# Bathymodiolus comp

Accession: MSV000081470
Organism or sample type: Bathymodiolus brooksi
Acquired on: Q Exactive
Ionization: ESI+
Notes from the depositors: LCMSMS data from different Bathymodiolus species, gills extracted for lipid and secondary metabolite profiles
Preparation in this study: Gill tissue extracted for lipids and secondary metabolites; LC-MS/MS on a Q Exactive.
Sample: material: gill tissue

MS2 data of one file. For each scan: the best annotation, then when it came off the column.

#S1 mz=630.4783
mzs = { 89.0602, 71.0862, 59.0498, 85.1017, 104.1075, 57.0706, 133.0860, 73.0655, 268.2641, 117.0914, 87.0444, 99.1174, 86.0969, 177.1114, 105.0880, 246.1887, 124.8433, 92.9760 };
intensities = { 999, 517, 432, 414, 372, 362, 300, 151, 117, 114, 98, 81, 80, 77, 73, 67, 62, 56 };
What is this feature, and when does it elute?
Ion formula C31H68NO11+; adduct and structure open. Likely class: Organooxygen compounds. Estimated probability 1.00. Retention 1066 s.
Peak formulas, by exact mass: 57.0706 C4H9+; 59.0498 C3H7O+; 71.0862 C5H11+; 73.0655 C4H9O+; 85.1017 C6H13+; 87.0444 C4H7O2+; 89.0602 C4H9O2+; 99.1174 C7H15+; 117.0914 C6H13O2+; 133.0860 C6H13O3+; 268.2641 C17H34NO+

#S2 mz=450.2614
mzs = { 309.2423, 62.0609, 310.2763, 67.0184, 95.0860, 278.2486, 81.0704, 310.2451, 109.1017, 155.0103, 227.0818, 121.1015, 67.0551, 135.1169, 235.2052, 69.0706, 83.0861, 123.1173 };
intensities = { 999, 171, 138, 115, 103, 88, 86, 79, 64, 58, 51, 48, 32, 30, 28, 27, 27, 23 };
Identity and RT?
Fragments are those of a lysophosphatidylethanolamine. Mass fits LPE 16:2, C21H40NO7P, as [M+H]+. Retention 925 s.
Peak formulas, by exact mass: 62.0609 C2H8NO+; 67.0184 C4H3O+; 81.0704 C6H9+; 95.0860 C7H11+; 109.1017 C8H13+; 121.1015 C9H13+; 155.0103 C3H8O5P+; 278.2486 C18H32NO+; 309.2423 C19H33O3+

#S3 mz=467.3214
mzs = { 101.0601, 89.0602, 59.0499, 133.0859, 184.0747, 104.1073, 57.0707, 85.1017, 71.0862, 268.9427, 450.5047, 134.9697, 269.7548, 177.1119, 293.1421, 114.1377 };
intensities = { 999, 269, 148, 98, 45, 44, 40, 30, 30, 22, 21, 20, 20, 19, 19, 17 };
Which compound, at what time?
Ion formula C23H47O9+; adduct and structure open. Estimated probability 0.98. Retention 735 s.
Peak formulas, by exact mass: 59.0499 C3H7O+; 89.0602 C4H9O2+; 101.0601 C5H9O2+; 133.0859 C6H13O3+

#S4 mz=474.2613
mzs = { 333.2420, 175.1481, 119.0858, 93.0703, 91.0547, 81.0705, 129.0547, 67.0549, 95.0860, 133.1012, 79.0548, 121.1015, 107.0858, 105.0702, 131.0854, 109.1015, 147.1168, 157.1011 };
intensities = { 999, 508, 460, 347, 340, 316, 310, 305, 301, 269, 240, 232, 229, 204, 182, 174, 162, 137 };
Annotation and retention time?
Fragments are those of a lysophosphatidylethanolamine. Mass fits LPE 18:4, C23H40NO7P, as [M+H]+. Retention 869 s.
Peak formulas, by exact mass: 67.0549 C5H7+; 79.0548 C6H7+; 81.0705 C6H9+; 91.0547 C7H7+; 93.0703 C7H9+; 95.0860 C7H11+; 105.0702 C8H9+; 107.0858 C8H11+; 109.1015 C8H13+; 119.0858 C9H11+; 121.1015 C9H13+; 129.0547 C6H9O3+; 131.0854 C10H11+; 133.1012 C10H13+; 147.1168 C11H15+; 157.1011 C12H13+; 175.1481 C13H19+

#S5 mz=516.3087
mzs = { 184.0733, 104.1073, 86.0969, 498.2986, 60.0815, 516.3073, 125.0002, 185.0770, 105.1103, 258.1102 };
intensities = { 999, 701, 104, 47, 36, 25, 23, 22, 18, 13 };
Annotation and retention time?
Level 3: LPC 18:4 | C26H46NO7P | [M+H]+. The chain is known only by its carbons and double bonds. Retention 871 s.
Peak formulas, by exact mass: 86.0969 C5H12N+; 104.1073 C5H14NO+; 184.0733 C5H15NO4P+; 498.2986 C26H45NO6P+ (H2O lost); 516.3073 C26H47NO7P+ (precursor)

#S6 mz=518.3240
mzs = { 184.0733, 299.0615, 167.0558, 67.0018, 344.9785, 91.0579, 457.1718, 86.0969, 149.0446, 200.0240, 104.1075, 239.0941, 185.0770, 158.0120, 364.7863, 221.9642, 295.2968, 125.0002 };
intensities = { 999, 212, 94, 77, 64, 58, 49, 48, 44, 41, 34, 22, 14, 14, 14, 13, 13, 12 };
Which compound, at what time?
Lipid: LPC 18:3 (C26H48NO7P, [M+H]+). Double-bond position and branching are not determined. Retention 956 s.
Peak formulas, by exact mass: 67.0018 H3O4+; 86.0969 C5H12N+; 184.0733 C5H15NO4P+

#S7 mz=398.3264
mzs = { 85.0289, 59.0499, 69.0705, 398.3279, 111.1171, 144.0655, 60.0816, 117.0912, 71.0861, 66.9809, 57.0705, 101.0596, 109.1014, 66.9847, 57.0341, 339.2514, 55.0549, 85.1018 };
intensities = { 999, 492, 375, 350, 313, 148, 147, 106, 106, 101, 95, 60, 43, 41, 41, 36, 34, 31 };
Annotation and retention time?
Ion formula C23H44NO4+; adduct and structure open. Likely class: Fatty Acyls. Estimated probability 1.00. Retention 953 s.
Peak formulas, by exact mass: 57.0341 C3H5O+; 57.0705 C4H9+; 59.0499 C3H7O+; 60.0816 C3H10N+; 69.0705 C5H9+; 71.0861 C5H11+; 85.0289 C4H5O2+; 101.0596 C5H9O2+; 109.1014 C8H13+; 111.1171 C8H15+; 117.0912 C6H13O2+; 144.0655 C6H10NO3+; 398.3279 C23H44NO4+ (precursor)

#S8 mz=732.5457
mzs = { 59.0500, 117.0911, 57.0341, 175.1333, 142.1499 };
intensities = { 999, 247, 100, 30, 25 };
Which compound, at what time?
Best structure, with high confidence: PPG (12), CC(O)COC(C)COC(C)COC(C)COC(C)COC(C)COC(C)COC(C)COC(C)COC(C)COC(C)COC(C)CO (C36H74O13, [M+NH4]+). Likely class: Organooxygen compounds. Estimated probability 0.95. Retention 733 s.
Chance of each structure for C36H74O13 [M+NH4]+: 0.95 PPG (12), CC(O)COC(C)COC(C)COC(C)COC(C)COC(C)COC(C)COC(C)COC(C)COC(C)COC(C)COC(C)CO; 0.05 not listed
Peak formulas, by exact mass: 57.0341 C3H5O+; 59.0500 C3H7O+; 117.0911 C6H13O2+

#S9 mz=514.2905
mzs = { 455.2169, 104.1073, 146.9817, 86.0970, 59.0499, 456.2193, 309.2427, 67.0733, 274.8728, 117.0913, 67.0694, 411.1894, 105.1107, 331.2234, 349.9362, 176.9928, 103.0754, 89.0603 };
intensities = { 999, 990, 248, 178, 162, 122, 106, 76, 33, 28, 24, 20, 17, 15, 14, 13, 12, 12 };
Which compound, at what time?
[M+Na]+ of LPC 16:2, C24H46NO7P. Estimated probability 0.97. Retention 855 s.
Peak formulas, by exact mass: 59.0499 C3H7O+; 86.0970 C5H12N+; 104.1073 C5H14NO+; 146.9817 C2H5NaO4P+; 309.2427 C19H33O3+; 455.2169 C21H37NaO7P+ (C3H9N lost)

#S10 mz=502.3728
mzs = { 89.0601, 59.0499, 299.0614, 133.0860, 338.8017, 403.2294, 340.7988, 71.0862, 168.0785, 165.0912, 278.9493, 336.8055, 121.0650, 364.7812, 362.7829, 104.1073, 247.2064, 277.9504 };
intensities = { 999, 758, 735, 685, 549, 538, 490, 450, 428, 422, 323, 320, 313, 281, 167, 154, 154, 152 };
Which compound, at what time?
Ion C27H52NO7+, likely [M+NH4]+ of C27H48O7; structure open. Estimated probability 0.95. Retention 1112 s.
Chance of each structure for C27H48O7 [M+NH4]+: 0.43 CCCCCCCCCc1ccc(OCCOCCOCCOCCOCCOCCO)cc1; 0.05 CCCCCCC(C)(C)c1ccc(OCCOCCOCCOCCOCCOCCO)cc1; 0.05 CCCCCCCCCc1ccccc1OCCOCCOCCOCCOCCOCCO; 0.47 not listed
Peak formulas, by exact mass: 59.0499 C3H7O+; 71.0862 C5H11+; 121.0650 C8H9O+; 165.0912 C10H13O2+; 168.0785 C9H12O3+•; 247.2064 C17H27O+

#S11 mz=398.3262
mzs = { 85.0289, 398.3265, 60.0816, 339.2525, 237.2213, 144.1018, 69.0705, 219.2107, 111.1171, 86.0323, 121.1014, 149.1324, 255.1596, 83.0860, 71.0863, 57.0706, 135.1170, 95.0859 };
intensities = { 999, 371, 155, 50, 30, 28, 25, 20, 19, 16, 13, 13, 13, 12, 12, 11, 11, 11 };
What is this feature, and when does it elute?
CAR 16:1, C23H43NO4, [M+H]+; acylcarnitine by its class-specific fragments. Retention 839 s.
Peak formulas, by exact mass: 60.0816 C3H10N+; 85.0289 C4H5O2+; 398.3265 C23H44NO4+ (precursor)

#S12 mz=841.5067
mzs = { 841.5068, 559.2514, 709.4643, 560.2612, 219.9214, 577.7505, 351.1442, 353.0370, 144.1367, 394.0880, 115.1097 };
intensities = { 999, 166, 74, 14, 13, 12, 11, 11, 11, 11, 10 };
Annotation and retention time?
Ion C46H74NaO12+, likely [M+Na]+ of C46H74O12; structure open. Estimated probability 0.91. Retention 936 s.
Peak formulas, by exact mass: 351.1442 C18H23O7+; 559.2514 C28H40NaO10+; 841.5068 C46H74NaO12+ (precursor)

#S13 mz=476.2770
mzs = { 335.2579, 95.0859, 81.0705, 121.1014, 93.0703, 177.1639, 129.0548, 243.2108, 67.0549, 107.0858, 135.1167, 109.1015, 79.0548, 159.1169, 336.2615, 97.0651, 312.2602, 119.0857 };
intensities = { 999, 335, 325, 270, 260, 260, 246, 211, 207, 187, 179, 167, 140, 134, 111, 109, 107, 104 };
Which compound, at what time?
Lipid: LPE 18:3 (C23H42NO7P, [M+H]+). Retention 1069 s.
Peak formulas, by exact mass: 67.0549 C5H7+; 79.0548 C6H7+; 81.0705 C6H9+; 93.0703 C7H9+; 95.0859 C7H11+; 97.0651 C6H9O+; 107.0858 C8H11+; 109.1015 C8H13+; 119.0857 C9H11+; 121.1014 C9H13+; 129.0548 C6H9O3+; 135.1167 C10H15+; 159.1169 C12H15+; 177.1639 C13H21+; 243.2108 C18H27+; 335.2579 C21H35O3+

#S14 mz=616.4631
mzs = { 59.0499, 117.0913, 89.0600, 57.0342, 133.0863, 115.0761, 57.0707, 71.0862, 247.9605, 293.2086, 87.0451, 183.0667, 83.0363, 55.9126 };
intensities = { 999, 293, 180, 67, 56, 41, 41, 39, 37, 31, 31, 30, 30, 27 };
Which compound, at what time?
PPG (10), CC(O)COC(C)COC(C)COC(C)COC(C)COC(C)COC(C)COC(C)COC(C)COC(C)CO or a close isomer (C30H62O11, [M+NH4]+). Likely class: Organooxygen compounds. Estimated probability 0.95. Retention 813 s.
Chance of each structure for C30H62O11 [M+NH4]+: 0.34 PPG (10), CC(O)COC(C)COC(C)COC(C)COC(C)COC(C)COC(C)COC(C)COC(C)COC(C)CO; 0.66 not listed
Peak formulas, by exact mass: 57.0342 C3H5O+; 57.0707 C4H9+; 59.0499 C3H7O+; 89.0600 C4H9O2+; 115.0761 C6H11O2+; 117.0913 C6H13O2+; 133.0863 C6H13O3+

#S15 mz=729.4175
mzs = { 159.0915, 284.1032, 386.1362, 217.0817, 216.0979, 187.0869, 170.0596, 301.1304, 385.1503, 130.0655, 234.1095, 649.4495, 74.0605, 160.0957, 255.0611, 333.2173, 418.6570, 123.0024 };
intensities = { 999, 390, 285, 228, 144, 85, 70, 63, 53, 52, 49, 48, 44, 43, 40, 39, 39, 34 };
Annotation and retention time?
Ion C37H57N6O9+, likely [M+H]+ of C37H56N6O9; structure open. Estimated probability 0.96. Retention 925 s.
Peak formulas, by exact mass: 74.0605 C3H8NO+; 130.0655 C9H8N+; 159.0915 C10H11N2+; 187.0869 C11H11N2O+; 216.0979 C8H14N3O4+; 217.0817 C8H13N2O5+; 234.1095 C8H16N3O5+; 255.0611 C10H11N2O6+; 284.1032 C15H14N3O3+; 301.1304 C15H17N4O3+; 385.1503 C18H25O9+; 386.1362 C19H20N3O6+

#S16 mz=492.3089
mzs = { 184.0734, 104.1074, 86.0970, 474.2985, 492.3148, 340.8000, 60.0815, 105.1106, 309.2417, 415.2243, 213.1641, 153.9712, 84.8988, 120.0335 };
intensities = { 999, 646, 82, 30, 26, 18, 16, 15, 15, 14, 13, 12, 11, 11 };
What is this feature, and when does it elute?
Level 3: LPC 16:2 | C24H46NO7P | [M+H]+. Retention 888 s.
Peak formulas, by exact mass: 86.0970 C5H12N+; 104.1074 C5H14NO+; 184.0734 C5H15NO4P+; 492.3148 C24H47NO7P+ (precursor)

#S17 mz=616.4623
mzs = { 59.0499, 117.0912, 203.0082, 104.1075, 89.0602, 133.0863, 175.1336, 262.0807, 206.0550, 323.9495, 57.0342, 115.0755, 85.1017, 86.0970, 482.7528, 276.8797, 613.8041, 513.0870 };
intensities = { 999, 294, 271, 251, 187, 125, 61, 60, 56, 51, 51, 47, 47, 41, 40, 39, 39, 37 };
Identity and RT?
Ion formula C30H66NO11+; adduct and structure open. Estimated probability 0.96. Retention 1121 s.
Peak formulas, by exact mass: 57.0342 C3H5O+; 59.0499 C3H7O+; 85.1017 C6H13+; 89.0602 C4H9O2+; 115.0755 C6H11O2+; 117.0912 C6H13O2+; 133.0863 C6H13O3+; 175.1336 C9H19O3+

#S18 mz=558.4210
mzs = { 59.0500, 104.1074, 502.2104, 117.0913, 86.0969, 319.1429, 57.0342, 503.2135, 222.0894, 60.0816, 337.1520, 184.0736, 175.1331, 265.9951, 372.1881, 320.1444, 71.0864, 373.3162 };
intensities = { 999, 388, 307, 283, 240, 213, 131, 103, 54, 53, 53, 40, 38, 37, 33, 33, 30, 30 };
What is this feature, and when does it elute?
Ion formula C27H60NO10+; adduct and structure open. Likely class: Organooxygen compounds. Estimated probability 0.97. Retention 1000 s.
Peak formulas, by exact mass: 57.0342 C3H5O+; 59.0500 C3H7O+; 117.0913 C6H13O2+

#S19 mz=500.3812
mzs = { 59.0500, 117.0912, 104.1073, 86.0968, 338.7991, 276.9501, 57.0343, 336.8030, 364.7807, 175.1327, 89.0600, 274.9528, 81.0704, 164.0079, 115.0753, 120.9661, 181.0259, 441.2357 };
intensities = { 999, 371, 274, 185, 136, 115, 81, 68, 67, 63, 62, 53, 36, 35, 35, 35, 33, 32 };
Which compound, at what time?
Ion formula C24H54NO9+; adduct and structure open. Estimated probability 0.90. Retention 1093 s.
Peak formulas, by exact mass: 57.0343 C3H5O+; 59.0500 C3H7O+; 89.0600 C4H9O2+; 117.0912 C6H13O2+; 175.1327 C9H19O3+

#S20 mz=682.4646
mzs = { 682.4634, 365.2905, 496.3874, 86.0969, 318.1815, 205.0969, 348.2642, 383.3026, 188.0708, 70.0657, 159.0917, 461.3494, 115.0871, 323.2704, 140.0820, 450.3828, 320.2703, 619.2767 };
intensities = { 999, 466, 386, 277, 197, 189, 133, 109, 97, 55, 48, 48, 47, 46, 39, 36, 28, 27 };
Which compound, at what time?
Ion C37H60N7O5+, likely [M+H]+ of C37H59N7O5; structure open. Likely class: Carboxylic acids and derivatives. Estimated probability 0.98. Retention 1002 s.
Chance of each structure for C37H59N7O5 [M+H]+: 0.12 CCCCC=CCCCCCCCC(=O)NC(CCCNC(=N)N)C(=O)NC(C(=O)NC(Cc1c[nH]c2ccccc12)C(=O)O)C(C)CC (in silico); 0.88 not listed
Peak formulas, by exact mass: 70.0657 C4H8N+; 86.0969 C5H12N+; 115.0871 C5H11N2O+; 140.0820 C6H10N3O+; 159.0917 C10H11N2+; 188.0708 C11H10NO2+; 205.0969 C11H13N2O2+; 318.1815 C17H24N3O3+; 320.2703 C19H34N3O+; 323.2704 C19H35N2O2+; 348.2642 C18H32N6O+•; 383.3026 C20H39N4O3+; 461.3494 C26H45N4O3+; 496.3874 C26H50N5O4+; 682.4634 C37H60N7O5+ (precursor)

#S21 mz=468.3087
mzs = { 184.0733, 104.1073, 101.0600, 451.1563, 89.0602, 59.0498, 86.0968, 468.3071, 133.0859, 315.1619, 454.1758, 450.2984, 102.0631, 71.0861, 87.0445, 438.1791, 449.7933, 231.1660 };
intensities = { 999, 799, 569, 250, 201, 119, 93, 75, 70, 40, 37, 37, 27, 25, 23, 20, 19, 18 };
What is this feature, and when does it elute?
lysophosphatidylcholine; LPC 14:0; C22H46NO7P; [M+H]+. The spectrum gives chain length, not branching or attachment site. Retention 959 s.
Peak formulas, by exact mass: 59.0498 C3H7O+; 86.0968 C5H12N+; 89.0602 C4H9O2+; 101.0600 C5H9O2+; 104.1073 C5H14NO+; 133.0859 C6H13O3+; 184.0733 C5H15NO4P+; 468.3071 C22H47NO7P+ (precursor)

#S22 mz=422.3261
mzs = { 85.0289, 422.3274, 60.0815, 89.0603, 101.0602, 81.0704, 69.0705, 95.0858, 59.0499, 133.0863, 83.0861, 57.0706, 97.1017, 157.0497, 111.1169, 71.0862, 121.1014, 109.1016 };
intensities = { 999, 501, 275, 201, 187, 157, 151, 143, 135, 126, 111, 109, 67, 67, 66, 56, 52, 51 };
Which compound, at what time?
Ion formula C25H44NO4+; adduct and structure open. Estimated probability 1.00. Retention 833 s.
Peak formulas, by exact mass: 57.0706 C4H9+; 59.0499 C3H7O+; 60.0815 C3H10N+; 69.0705 C5H9+; 71.0862 C5H11+; 81.0704 C6H9+; 83.0861 C6H11+; 85.0289 C4H5O2+; 95.0858 C7H11+; 97.1017 C7H13+; 101.0602 C5H9O2+; 109.1016 C8H13+; 111.1169 C8H15+; 121.1014 C9H13+; 157.0497 C7H9O4+; 422.3274 C25H44NO4+ (precursor)

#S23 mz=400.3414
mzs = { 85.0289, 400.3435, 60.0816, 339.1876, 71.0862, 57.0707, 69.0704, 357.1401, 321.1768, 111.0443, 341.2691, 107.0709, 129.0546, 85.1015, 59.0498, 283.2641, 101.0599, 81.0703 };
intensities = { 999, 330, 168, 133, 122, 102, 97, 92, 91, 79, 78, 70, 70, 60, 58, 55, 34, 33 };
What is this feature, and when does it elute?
Level 3: CAR 16:0 | C23H45NO4 | [M+H]+. Retention 1118 s.
Peak formulas, by exact mass: 57.0707 C4H9+; 59.0498 C3H7O+; 60.0816 C3H10N+; 69.0704 C5H9+; 71.0862 C5H11+; 85.0289 C4H5O2+; 85.1015 C6H13+; 107.0709 C4H11O3+; 111.0443 C6H7O2+; 129.0546 C6H9O3+; 283.2641 C18H35O2+; 341.2691 C20H37O4+ (C3H9N lost); 400.3435 C23H46NO4+ (precursor)
